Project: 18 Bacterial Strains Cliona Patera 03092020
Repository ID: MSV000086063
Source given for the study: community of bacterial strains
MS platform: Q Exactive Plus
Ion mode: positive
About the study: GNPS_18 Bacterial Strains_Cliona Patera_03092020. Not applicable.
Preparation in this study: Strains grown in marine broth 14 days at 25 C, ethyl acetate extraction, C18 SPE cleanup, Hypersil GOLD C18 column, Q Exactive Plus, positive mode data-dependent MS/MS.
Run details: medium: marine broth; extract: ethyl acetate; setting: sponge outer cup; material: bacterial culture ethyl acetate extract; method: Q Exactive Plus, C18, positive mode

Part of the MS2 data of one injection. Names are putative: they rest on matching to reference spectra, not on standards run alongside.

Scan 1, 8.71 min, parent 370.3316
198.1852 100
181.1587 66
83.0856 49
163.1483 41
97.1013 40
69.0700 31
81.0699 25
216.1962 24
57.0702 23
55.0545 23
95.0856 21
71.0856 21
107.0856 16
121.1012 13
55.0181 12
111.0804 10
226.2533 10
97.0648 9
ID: Likely formula C22H43NO3 ([M+H]+, ion C22H44NO3+). Confidence 0.96.
Peak formulas, by exact mass: 55.0181 C3H3O+ | 55.0545 C4H7+ | 57.0702 C4H9+ | 69.0700 C5H9+ | 71.0856 C5H11+ | 81.0699 C6H9+ | 83.0856 C6H11+ | 95.0856 C7H11+ | 97.0648 C6H9O+ | 97.1013 C7H13+ | 107.0856 C8H11+ | 111.0804 C7H11O+ | 163.1483 C12H19+ | 181.1587 C12H21O+ (C10H23NO2 lost) | 198.1852 C12H24NO+ (C10H20O2 lost) | 216.1962 C12H26NO2+ (C10H18O lost) | 226.2533 C15H32N+ (C7H12O3 lost)
Candidates for C22H43NO3 [M+H]+, with the chance of each: CCCCCCCCCC(=O)OC(CCCCCCCCC)CC(N)=O (in silico) 0.12 | something else 0.88

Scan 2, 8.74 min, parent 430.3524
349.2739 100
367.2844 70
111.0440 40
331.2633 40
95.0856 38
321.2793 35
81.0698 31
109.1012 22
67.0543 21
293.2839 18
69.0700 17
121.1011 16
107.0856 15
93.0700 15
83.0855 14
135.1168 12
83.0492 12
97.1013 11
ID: Ion formula C24H48NO5+; adduct and structure open. Confidence 1.00.
Peak formulas, by exact mass: 67.0543 C5H7+ | 69.0700 C5H9+ | 81.0698 C6H9+ | 83.0492 C5H7O+ | 83.0855 C6H11+ | 93.0700 C7H9+ | 95.0856 C7H11+ | 97.1013 C7H13+ | 107.0856 C8H11+ | 109.1012 C8H13+ | 111.0440 C6H7O2+ | 135.1168 C10H15+ | 293.2839 C20H37O+ (C4H11NO4 lost) | 321.2793 C21H37O2+ (C3H11NO3 lost) | 331.2633 C22H35O2+ (C2H13NO3 lost) | 349.2739 C22H37O3+ (C2H11NO2 lost) | 367.2844 C22H39O4+ (C2H9NO lost)

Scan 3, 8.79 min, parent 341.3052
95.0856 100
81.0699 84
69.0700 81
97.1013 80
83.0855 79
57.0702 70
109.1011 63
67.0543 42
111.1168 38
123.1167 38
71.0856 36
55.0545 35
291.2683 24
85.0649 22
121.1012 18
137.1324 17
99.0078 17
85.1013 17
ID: Ion formula C21H41O3+; adduct and structure open. Confidence 1.00.
Peak formulas, by exact mass: 55.0545 C4H7+ | 57.0702 C4H9+ | 67.0543 C5H7+ | 69.0700 C5H9+ | 71.0856 C5H11+ | 81.0699 C6H9+ | 83.0855 C6H11+ | 85.0649 C5H9O+ | 85.1013 C6H13+ | 95.0856 C7H11+ | 97.1013 C7H13+ | 109.1011 C8H13+ | 111.1168 C8H15+ | 123.1167 C9H15+ | 137.1324 C10H17+ | 291.2683 C20H35O+ (CH6O2 lost)

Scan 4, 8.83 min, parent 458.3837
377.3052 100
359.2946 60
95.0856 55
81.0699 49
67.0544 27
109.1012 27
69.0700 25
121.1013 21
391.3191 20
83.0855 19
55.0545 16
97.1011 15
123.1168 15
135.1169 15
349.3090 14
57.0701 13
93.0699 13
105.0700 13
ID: Ion formula C26H52NO5+; adduct and structure open. Confidence 1.00.
Peak formulas, by exact mass: 55.0545 C4H7+ | 57.0701 C4H9+ | 67.0544 C5H7+ | 69.0700 C5H9+ | 81.0699 C6H9+ | 83.0855 C6H11+ | 93.0699 C7H9+ | 95.0856 C7H11+ | 97.1011 C7H13+ | 105.0700 C8H9+ | 109.1012 C8H13+ | 123.1168 C9H15+ | 135.1169 C10H15+ | 349.3090 C23H41O2+ (C3H11NO3 lost) | 359.2946 C24H39O2+ (C2H13NO3 lost) | 377.3052 C24H41O3+ (C2H11NO2 lost) | 391.3191 C25H43O3+ (CH9NO2 lost)

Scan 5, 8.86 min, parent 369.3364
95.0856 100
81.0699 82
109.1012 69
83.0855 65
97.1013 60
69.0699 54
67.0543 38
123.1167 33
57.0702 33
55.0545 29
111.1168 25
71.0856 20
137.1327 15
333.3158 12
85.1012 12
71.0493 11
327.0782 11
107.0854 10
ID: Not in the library, but it fragments like FA 22:1 offset by +30.0106 = +CH2O. (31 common, 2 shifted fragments) Likely C23H44O3, observed as [M+H]+.
Peak formulas, by exact mass: 55.0545 C4H7+ | 57.0702 C4H9+ | 67.0543 C5H7+ | 69.0699 C5H9+ | 71.0493 C4H7O+ | 71.0856 C5H11+ | 81.0699 C6H9+ | 83.0855 C6H11+ | 85.1012 C6H13+ | 95.0856 C7H11+ | 97.1013 C7H13+ | 107.0854 C8H11+ | 109.1012 C8H13+ | 111.1168 C8H15+ | 123.1167 C9H15+ | 137.1327 C10H17+ | 333.3158 C23H41O+ (2 H2O lost)

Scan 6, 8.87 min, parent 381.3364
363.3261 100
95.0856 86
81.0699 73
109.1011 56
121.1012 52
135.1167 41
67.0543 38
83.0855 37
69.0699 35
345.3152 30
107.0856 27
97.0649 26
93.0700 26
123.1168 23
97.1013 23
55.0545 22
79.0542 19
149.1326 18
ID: Ion formula C24H45O3+; adduct and structure open. Likely class: Fatty Acyls. Confidence 0.99.
Peak formulas, by exact mass: 55.0545 C4H7+ | 67.0543 C5H7+ | 69.0699 C5H9+ | 79.0542 C6H7+ | 81.0699 C6H9+ | 83.0855 C6H11+ | 93.0700 C7H9+ | 95.0856 C7H11+ | 97.0649 C6H9O+ | 97.1013 C7H13+ | 107.0856 C8H11+ | 109.1011 C8H13+ | 123.1168 C9H15+ | 135.1167 C10H15+ | 149.1326 C11H17+ | 345.3152 C24H41O+ (2 H2O lost) | 363.3261 C24H43O2+ (H2O lost)

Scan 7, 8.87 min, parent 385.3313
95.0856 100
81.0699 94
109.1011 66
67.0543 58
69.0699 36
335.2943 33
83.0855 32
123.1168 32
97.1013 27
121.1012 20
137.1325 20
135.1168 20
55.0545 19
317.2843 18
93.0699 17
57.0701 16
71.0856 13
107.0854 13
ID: Ion formula C23H45O4+; adduct and structure open. Likely class: Fatty Acyls. Confidence 1.00.
Peak formulas, by exact mass: 55.0545 C4H7+ | 57.0701 C4H9+ | 67.0543 C5H7+ | 69.0699 C5H9+ | 71.0856 C5H11+ | 81.0699 C6H9+ | 83.0855 C6H11+ | 93.0699 C7H9+ | 95.0856 C7H11+ | 97.1013 C7H13+ | 107.0854 C8H11+ | 109.1011 C8H13+ | 123.1168 C9H15+ | 135.1168 C10H15+ | 137.1325 C10H17+ | 317.2843 C22H37O+ (CH8O3 lost) | 335.2943 C22H39O2+ (CH6O2 lost)

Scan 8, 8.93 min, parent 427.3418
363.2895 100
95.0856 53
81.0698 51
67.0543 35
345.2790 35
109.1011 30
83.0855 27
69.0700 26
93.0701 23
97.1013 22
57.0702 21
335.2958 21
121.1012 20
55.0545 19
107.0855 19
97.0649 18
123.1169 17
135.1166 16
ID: Level 4: C25H46O5 | [M+H]+.
Peak formulas, by exact mass: 55.0545 C4H7+ | 57.0702 C4H9+ | 67.0543 C5H7+ | 69.0700 C5H9+ | 81.0698 C6H9+ | 83.0855 C6H11+ | 93.0701 C7H9+ | 95.0856 C7H11+ | 97.0649 C6H9O+ | 97.1013 C7H13+ | 107.0855 C8H11+ | 109.1011 C8H13+ | 123.1169 C9H15+ | 135.1166 C10H15+ | 335.2958 C22H39O2+ (C3H8O3 lost) | 345.2790 C23H37O2+ (C2H10O3 lost) | 363.2895 C23H39O3+ (C2H8O2 lost)

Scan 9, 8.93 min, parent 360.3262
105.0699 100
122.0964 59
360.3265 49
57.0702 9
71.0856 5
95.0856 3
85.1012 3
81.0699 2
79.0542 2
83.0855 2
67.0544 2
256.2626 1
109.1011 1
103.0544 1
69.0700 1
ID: Likely formula C24H41NO ([M+H]+, ion C24H42NO+). Likely class: Fatty Acyls. Confidence 0.99.
Peak formulas, by exact mass: 57.0702 C4H9+ | 71.0856 C5H11+ | 105.0699 C8H9+ | 122.0964 C8H12N+ | 360.3265 precursor
Candidates for C24H41NO [M+H]+, with the chance of each: C16 0 N-Acyl 2-phenylethylamine, CCCCCCCCCCCCCCCC(=O)NCCc1ccccc1 0.30 | something else 0.70

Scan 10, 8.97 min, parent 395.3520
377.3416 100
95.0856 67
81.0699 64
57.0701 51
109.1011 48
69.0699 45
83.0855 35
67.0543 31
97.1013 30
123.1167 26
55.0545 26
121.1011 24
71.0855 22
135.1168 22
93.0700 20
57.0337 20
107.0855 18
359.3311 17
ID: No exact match. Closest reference: FA 22:1 ([M+H]+ 339.3258), shifted by +56.0262 (+C3H4O). (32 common, 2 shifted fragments) Likely C25H46O3, observed as [M+H]+. Treat the relationship as a lead only.
Peak formulas, by exact mass: 55.0545 C4H7+ | 57.0337 C3H5O+ | 57.0701 C4H9+ | 67.0543 C5H7+ | 69.0699 C5H9+ | 71.0855 C5H11+ | 81.0699 C6H9+ | 83.0855 C6H11+ | 93.0700 C7H9+ | 95.0856 C7H11+ | 97.1013 C7H13+ | 107.0855 C8H11+ | 109.1011 C8H13+ | 123.1167 C9H15+ | 135.1168 C10H15+ | 359.3311 C25H43O+ (2 H2O lost) | 377.3416 C25H45O2+ (H2O lost)

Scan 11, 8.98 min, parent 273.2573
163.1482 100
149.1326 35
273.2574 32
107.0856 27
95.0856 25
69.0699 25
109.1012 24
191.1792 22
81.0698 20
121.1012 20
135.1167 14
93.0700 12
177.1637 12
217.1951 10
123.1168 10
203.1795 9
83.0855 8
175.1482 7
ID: Ion formula C20H33+; adduct and structure open. Confidence 1.00.
Peak formulas, by exact mass: 69.0699 C5H9+ | 81.0698 C6H9+ (C14H24 lost) | 83.0855 C6H11+ (C14H22 lost) | 93.0700 C7H9+ (C13H24 lost) | 95.0856 C7H11+ (C13H22 lost) | 107.0856 C8H11+ (C12H22 lost) | 109.1012 C8H13+ (C12H20 lost) | 123.1168 C9H15+ (C11H18 lost) | 135.1167 C10H15+ (C10H18 lost) | 149.1326 C11H17+ (C9H16 lost) | 163.1482 C12H19+ (C8H14 lost) | 175.1482 C13H19+ (C7H14 lost) | 177.1637 C13H21+ (C7H12 lost) | 191.1792 C14H23+ (C6H10 lost) | 203.1795 C15H23+ (C5H10 lost) | 217.1951 C16H25+ (C4H8 lost) | 273.2574 precursor

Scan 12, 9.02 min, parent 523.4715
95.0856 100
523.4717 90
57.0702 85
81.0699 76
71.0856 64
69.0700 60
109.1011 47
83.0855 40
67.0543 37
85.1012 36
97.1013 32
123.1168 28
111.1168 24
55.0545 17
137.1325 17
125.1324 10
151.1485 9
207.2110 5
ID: Ion formula C33H63O4+; adduct and structure open. Likely class: Glycerolipids. Confidence 1.00.
Peak formulas, by exact mass: 55.0545 C4H7+ | 57.0702 C4H9+ | 67.0543 C5H7+ | 69.0700 C5H9+ | 71.0856 C5H11+ | 81.0699 C6H9+ | 83.0855 C6H11+ | 85.1012 C6H13+ | 95.0856 C7H11+ | 97.1013 C7H13+ | 109.1011 C8H13+ | 111.1168 C8H15+ | 123.1168 C9H15+ | 125.1324 C9H17+ | 137.1325 C10H17+ | 151.1485 C11H19+ | 207.2110 C15H27+ | 523.4717 precursor

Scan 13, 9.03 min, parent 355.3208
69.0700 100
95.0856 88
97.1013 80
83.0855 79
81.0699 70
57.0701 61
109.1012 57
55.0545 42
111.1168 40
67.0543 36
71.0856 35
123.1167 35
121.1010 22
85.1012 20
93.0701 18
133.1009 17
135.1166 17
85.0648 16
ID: Ion formula C22H43O3+; adduct and structure open. Confidence 1.00.
Peak formulas, by exact mass: 55.0545 C4H7+ | 57.0701 C4H9+ | 67.0543 C5H7+ | 69.0700 C5H9+ | 71.0856 C5H11+ | 81.0699 C6H9+ | 83.0855 C6H11+ | 85.0648 C5H9O+ | 85.1012 C6H13+ | 93.0701 C7H9+ | 95.0856 C7H11+ | 97.1013 C7H13+ | 109.1012 C8H13+ | 111.1168 C8H15+ | 123.1167 C9H15+ | 133.1009 C10H13+ | 135.1166 C10H15+

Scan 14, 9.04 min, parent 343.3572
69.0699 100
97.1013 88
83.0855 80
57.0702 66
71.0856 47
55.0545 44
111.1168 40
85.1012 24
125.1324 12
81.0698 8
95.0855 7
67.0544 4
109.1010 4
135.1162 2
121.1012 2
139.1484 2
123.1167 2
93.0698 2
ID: Likely formula C22H46O2 ([M+H]+, ion C22H47O2+). Likely class: Fatty Acyls. Confidence 0.94.
Peak formulas, by exact mass: 55.0545 C4H7+ | 57.0702 C4H9+ | 67.0544 C5H7+ | 69.0699 C5H9+ | 71.0856 C5H11+ | 81.0698 C6H9+ | 83.0855 C6H11+ | 85.1012 C6H13+ | 95.0855 C7H11+ | 97.1013 C7H13+ | 111.1168 C8H15+ | 125.1324 C9H17+
Candidates for C22H46O2 [M+H]+, with the chance of each: 1,22-Docosanediol, OCCCCCCCCCCCCCCCCCCCCCCO 0.06 | docosane-1,13-diol, CCCCCCCCCC(O)CCCCCCCCCCCCO 0.05 | CC(O)CCCCCCCCCCCCCCCCCCCCO (in silico) 0.03 | CCCCCCCCCCC(O)CCCCCCCCCCCO (in silico) 0.03 | something else 0.83

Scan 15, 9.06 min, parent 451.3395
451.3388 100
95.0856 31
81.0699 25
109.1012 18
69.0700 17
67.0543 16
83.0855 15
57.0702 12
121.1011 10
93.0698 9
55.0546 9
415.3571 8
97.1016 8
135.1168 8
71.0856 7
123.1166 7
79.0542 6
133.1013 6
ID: Ion formula C25H48NaO5+; adduct and structure open. Another ion of the same compound would help confirm this. Confidence 0.94.
Peak formulas, by exact mass: 55.0546 C4H7+ | 57.0702 C4H9+ | 67.0543 C5H7+ | 69.0700 C5H9+ | 71.0856 C5H11+ | 79.0542 C6H7+ | 81.0699 C6H9+ | 83.0855 C6H11+ | 93.0698 C7H9+ | 95.0856 C7H11+ | 97.1016 C7H13+ | 109.1012 C8H13+ | 123.1166 C9H15+ | 133.1013 C10H13+ | 135.1168 C10H15+ | 451.3388 precursor

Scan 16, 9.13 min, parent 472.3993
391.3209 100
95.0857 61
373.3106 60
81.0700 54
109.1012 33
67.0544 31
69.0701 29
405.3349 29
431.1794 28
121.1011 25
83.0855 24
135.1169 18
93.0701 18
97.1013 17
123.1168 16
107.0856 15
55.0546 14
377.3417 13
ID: Likely formula C27H50O5 ([M+NH4]+, ion C27H54NO5+). Confidence 0.97.
Peak formulas, by exact mass: 55.0546 C4H7+ | 67.0544 C5H7+ | 69.0701 C5H9+ | 81.0700 C6H9+ | 83.0855 C6H11+ | 93.0701 C7H9+ | 95.0857 C7H11+ | 97.1013 C7H13+ | 107.0856 C8H11+ | 109.1012 C8H13+ | 123.1168 C9H15+ | 135.1169 C10H15+ | 373.3106 C25H41O2+ (C2H13NO3 lost) | 377.3417 C25H45O2+ (C2H9NO3 lost) | 391.3209 C25H43O3+ (C2H11NO2 lost) | 405.3349 C26H45O3+ (CH9NO2 lost)

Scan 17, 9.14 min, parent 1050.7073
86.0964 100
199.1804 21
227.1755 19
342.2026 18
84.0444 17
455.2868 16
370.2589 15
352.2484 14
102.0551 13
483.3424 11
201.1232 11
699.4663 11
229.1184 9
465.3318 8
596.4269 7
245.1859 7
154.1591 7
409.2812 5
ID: Likely formula C54H95N7O13 ([M+H]+, ion C54H96N7O13+). Likely class: Peptidomimetics. Confidence 0.98.
Peak formulas, by exact mass: 84.0444 C4H6NO+ | 86.0964 C5H12N+ | 102.0551 C4H8NO2+ | 154.1591 C10H20N+ | 199.1804 C11H23N2O+ | 201.1232 C9H17N2O3+ | 227.1755 C12H23N2O2+ | 229.1184 C10H17N2O4+ | 245.1859 C12H25N2O3+
Candidates for C54H95N7O13 [M+H]+, with the chance of each: CC(C)CCCCCCCCCC1CC(=O)NC(CCC(=O)O)C(=O)NC(CC(C)C)C(=O)NC(CC(C)C)C(=O)NC(CC(C)C)C(=O)NC(CC(=O)O)C(=O)NC(CC(C)C)C(=O)NC(CC(C)C)C(=O)O1 (in silico) 0.19 | [Ile4,7]Surfactin, CCCCCCCCCCCCC1CC(=O)NC(CCC(=O)O)C(=O)NC(CC(C)C)C(=O)NC(CC(C)C)C(=O)NC(C(C)CC)C(=O)NC(CC(=O)O)C(=O)NC(CC(C)C)C(=O)NC(C(C)CC)C(=O)O1 0.03 | something else 0.78

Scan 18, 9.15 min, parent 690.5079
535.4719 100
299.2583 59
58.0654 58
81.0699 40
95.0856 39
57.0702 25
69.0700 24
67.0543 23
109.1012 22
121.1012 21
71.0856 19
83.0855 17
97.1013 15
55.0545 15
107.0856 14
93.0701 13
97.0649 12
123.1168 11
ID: Likely formula C37H72NO8P ([M+H]+, ion C37H73NO8P+). Likely class: Glycerophospholipids. Confidence 0.95.
Peak formulas, by exact mass: 55.0545 C4H7+ | 57.0702 C4H9+ | 58.0654 C3H8N+ | 67.0543 C5H7+ | 69.0700 C5H9+ | 71.0856 C5H11+ | 81.0699 C6H9+ | 83.0855 C6H11+ | 93.0701 C7H9+ | 95.0856 C7H11+ | 97.0649 C6H9O+ | 97.1013 C7H13+ | 107.0856 C8H11+ | 109.1012 C8H13+ | 123.1168 C9H15+ | 299.2583 C18H35O3+ | 535.4719 C34H63O4+ (C3H10NO4P lost)
Candidates for C37H72NO8P [M+H]+, with the chance of each: CCCCCCC=CCCCCCCCC(=O)OC(COC(=O)CCCCCCCCCCCCCC)COP(=O)(O)OCCNC 0.29 | CCCCCCC=CCCCCCCCC(=O)OCC(COP(=O)(O)OCCNC)OC(=O)CCCCCCCCCCCCCC 0.26 | something else 0.45

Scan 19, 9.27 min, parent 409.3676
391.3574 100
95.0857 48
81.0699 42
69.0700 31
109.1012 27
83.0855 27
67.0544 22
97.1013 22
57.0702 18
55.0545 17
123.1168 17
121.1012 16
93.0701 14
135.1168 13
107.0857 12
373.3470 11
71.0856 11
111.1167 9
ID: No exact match. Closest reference: FA 22:1 ([M+H]+ 339.3258), shifted by +70.0419 (+C4H6O). (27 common, 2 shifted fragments) Formula C26H48O3, [M+H]+. The scaffold is a hypothesis.
Peak formulas, by exact mass: 55.0545 C4H7+ | 57.0702 C4H9+ | 67.0544 C5H7+ | 69.0700 C5H9+ | 71.0856 C5H11+ | 81.0699 C6H9+ | 83.0855 C6H11+ | 93.0701 C7H9+ | 95.0857 C7H11+ | 97.1013 C7H13+ | 107.0857 C8H11+ | 109.1012 C8H13+ | 111.1167 C8H15+ | 123.1168 C9H15+ | 135.1168 C10H15+ | 373.3470 C26H45O+ (2 H2O lost) | 391.3574 C26H47O2+ (H2O lost)

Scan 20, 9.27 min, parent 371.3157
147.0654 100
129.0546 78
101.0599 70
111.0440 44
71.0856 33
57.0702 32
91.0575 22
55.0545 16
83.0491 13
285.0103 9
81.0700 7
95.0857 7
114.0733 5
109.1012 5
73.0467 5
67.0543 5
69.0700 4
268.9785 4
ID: [M+H]+ of C22H42O4. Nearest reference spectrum Di(2-ethylhexyl) adipate, CCCCC(CC)COC(=O)CCCCC(=O)OCC(CC)CCCC; the fit is partial, so an isomer is as likely. Compound class: Lipids and lipid-like molecules > Fatty Acyls.
Peak formulas, by exact mass: 55.0545 C4H7+ | 57.0702 C4H9+ | 71.0856 C5H11+ | 83.0491 C5H7O+ | 101.0599 C5H9O2+ | 111.0440 C6H7O2+ | 129.0546 C6H9O3+ | 147.0654 C6H11O4+

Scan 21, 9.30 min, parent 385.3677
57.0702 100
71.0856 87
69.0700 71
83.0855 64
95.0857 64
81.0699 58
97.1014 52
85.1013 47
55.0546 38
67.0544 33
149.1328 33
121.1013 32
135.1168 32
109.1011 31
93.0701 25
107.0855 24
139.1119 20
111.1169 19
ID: Likely formula C24H48O3 ([M+H]+, ion C24H49O3+). Likely class: Fatty Acyls. Confidence 0.99.
Peak formulas, by exact mass: 55.0546 C4H7+ | 57.0702 C4H9+ | 67.0544 C5H7+ | 69.0700 C5H9+ | 71.0856 C5H11+ | 81.0699 C6H9+ | 83.0855 C6H11+ | 85.1013 C6H13+ | 93.0701 C7H9+ | 95.0857 C7H11+ | 97.1014 C7H13+ | 107.0855 C8H11+ | 109.1011 C8H13+ | 111.1169 C8H15+ | 135.1168 C10H15+ | 139.1119 C9H15O+ | 149.1328 C11H17+

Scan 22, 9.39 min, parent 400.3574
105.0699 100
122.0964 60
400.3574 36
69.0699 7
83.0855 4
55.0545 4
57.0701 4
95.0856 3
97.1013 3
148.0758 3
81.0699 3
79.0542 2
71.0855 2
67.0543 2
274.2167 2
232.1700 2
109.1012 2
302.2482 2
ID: Likely formula C27H45NO ([M+H]+, ion C27H46NO+). Confidence 0.92.
Peak formulas, by exact mass: 69.0699 C5H9+ | 83.0855 C6H11+ | 105.0699 C8H9+ | 122.0964 C8H12N+ | 400.3574 precursor

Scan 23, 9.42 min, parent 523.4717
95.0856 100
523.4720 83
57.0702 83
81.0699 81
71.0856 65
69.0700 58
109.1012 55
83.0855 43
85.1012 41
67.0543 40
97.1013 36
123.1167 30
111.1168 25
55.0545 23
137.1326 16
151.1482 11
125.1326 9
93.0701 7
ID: Ion formula C33H63O4+; adduct and structure open. Confidence 1.00.
Peak formulas, by exact mass: 55.0545 C4H7+ | 57.0702 C4H9+ | 67.0543 C5H7+ | 69.0700 C5H9+ | 71.0856 C5H11+ | 81.0699 C6H9+ | 83.0855 C6H11+ | 85.1012 C6H13+ | 93.0701 C7H9+ | 95.0856 C7H11+ | 97.1013 C7H13+ | 109.1012 C8H13+ | 111.1168 C8H15+ | 123.1167 C9H15+ | 125.1326 C9H17+ | 137.1326 C10H17+ | 151.1482 C11H19+ | 523.4720 precursor

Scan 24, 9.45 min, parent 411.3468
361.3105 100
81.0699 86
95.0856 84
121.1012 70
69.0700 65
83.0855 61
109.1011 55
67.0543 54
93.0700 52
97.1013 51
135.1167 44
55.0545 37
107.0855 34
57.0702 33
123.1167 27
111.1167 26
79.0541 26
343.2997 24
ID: Ion formula C25H47O4+; adduct and structure open. Confidence 0.99.
Peak formulas, by exact mass: 55.0545 C4H7+ | 57.0702 C4H9+ | 67.0543 C5H7+ | 69.0700 C5H9+ | 79.0541 C6H7+ | 81.0699 C6H9+ | 83.0855 C6H11+ | 93.0700 C7H9+ | 95.0856 C7H11+ | 97.1013 C7H13+ | 107.0855 C8H11+ | 109.1011 C8H13+ | 111.1167 C8H15+ | 123.1167 C9H15+ | 135.1167 C10H15+ | 343.2997 C24H39O+ (CH8O3 lost) | 361.3105 C24H41O2+ (CH6O2 lost)

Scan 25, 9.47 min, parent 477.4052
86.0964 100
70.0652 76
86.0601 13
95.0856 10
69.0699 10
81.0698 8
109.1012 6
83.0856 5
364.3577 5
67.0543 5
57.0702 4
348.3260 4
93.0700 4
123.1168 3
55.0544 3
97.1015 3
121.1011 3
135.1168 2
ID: Ion formula C29H53N2O3+; adduct and structure open. Likely class: Carboxylic acids and derivatives. Confidence 0.99.
Peak formulas, by exact mass: 57.0702 C4H9+ | 67.0543 C5H7+ | 69.0699 C5H9+ | 70.0652 C4H8N+ | 81.0698 C6H9+ | 83.0856 C6H11+ | 86.0601 C4H8NO+ | 86.0964 C5H12N+ | 95.0856 C7H11+ | 109.1012 C8H13+ | 348.3260 C23H42NO+ (C6H11NO2 lost) | 364.3577 C24H46NO+ (C5H7NO2 lost)

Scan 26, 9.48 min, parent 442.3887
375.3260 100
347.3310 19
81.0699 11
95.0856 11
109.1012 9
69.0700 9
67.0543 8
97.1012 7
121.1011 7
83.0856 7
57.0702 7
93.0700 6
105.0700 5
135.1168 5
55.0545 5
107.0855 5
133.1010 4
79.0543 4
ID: Ion formula C26H52NO4+; adduct and structure open. Confidence 0.99.
Peak formulas, by exact mass: 55.0545 C4H7+ | 57.0702 C4H9+ | 67.0543 C5H7+ | 69.0700 C5H9+ | 81.0699 C6H9+ | 83.0856 C6H11+ | 93.0700 C7H9+ | 95.0856 C7H11+ | 97.1012 C7H13+ | 105.0700 C8H9+ | 107.0855 C8H11+ | 109.1012 C8H13+ | 133.1010 C10H13+ | 135.1168 C10H15+ | 347.3310 C24H43O+ (C2H9NO3 lost) | 375.3260 C25H43O2+ (CH9NO2 lost)

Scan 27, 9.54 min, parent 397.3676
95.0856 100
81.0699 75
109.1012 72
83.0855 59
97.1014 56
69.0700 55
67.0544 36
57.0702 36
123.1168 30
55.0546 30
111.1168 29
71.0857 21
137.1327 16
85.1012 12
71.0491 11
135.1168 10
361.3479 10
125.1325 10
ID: Ion formula C25H49O3+; adduct and structure open. Confidence 1.00.
Peak formulas, by exact mass: 55.0546 C4H7+ | 57.0702 C4H9+ | 67.0544 C5H7+ | 69.0700 C5H9+ | 71.0491 C4H7O+ | 71.0857 C5H11+ | 81.0699 C6H9+ | 83.0855 C6H11+ | 85.1012 C6H13+ | 95.0856 C7H11+ | 97.1014 C7H13+ | 109.1012 C8H13+ | 111.1168 C8H15+ | 123.1168 C9H15+ | 125.1325 C9H17+ | 135.1168 C10H15+ | 137.1327 C10H17+ | 361.3479 C25H45O+ (2 H2O lost)

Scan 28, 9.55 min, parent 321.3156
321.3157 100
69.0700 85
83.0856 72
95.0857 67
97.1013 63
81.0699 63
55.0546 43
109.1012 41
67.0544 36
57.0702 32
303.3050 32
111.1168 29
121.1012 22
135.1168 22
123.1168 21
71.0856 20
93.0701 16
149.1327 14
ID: Ion formula C22H41O+; adduct and structure open. Likely class: Fatty Acyls. Confidence 1.00.
Peak formulas, by exact mass: 55.0546 C4H7+ | 57.0702 C4H9+ | 67.0544 C5H7+ | 69.0700 C5H9+ | 71.0856 C5H11+ | 81.0699 C6H9+ | 83.0856 C6H11+ | 93.0701 C7H9+ | 95.0857 C7H11+ | 97.1013 C7H13+ | 109.1012 C8H13+ | 111.1168 C8H15+ | 123.1168 C9H15+ (C13H26O lost) | 135.1168 C10H15+ (C12H26O lost) | 149.1327 C11H17+ (C11H24O lost) | 303.3050 C22H39+ (H2O lost) | 321.3157 precursor

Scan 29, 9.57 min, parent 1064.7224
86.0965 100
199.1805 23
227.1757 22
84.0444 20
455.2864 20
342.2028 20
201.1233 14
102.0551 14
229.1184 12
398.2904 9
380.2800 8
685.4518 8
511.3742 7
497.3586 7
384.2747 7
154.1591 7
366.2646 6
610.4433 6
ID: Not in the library, but it fragments like Surfactin D (CC(C)CCCCCCCCCCC1CC(=O)NC(CCC(=O)O)C(=O)NC(CC(C)C)C(=O)NC(CC(C)C)C(=O)NC(C(C)C)C(=O)NC(CC(=O)O)C(=O)NC(CC(C)C)C(=O)NC(CC(C)C)C(=O)O1) offset by +14.0157 = +CH2. 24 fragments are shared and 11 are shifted. Likely C55H97N7O13, observed as [M+H]+. Probably one more CH2 (methylated form or homolog); the site is not known.
Peak formulas, by exact mass: 84.0444 C4H6NO+ | 86.0965 C5H12N+ | 102.0551 C4H8NO2+ | 154.1591 C10H20N+ | 199.1805 C11H23N2O+ | 201.1233 C9H17N2O3+ | 227.1757 C12H23N2O2+ | 229.1184 C10H17N2O4+
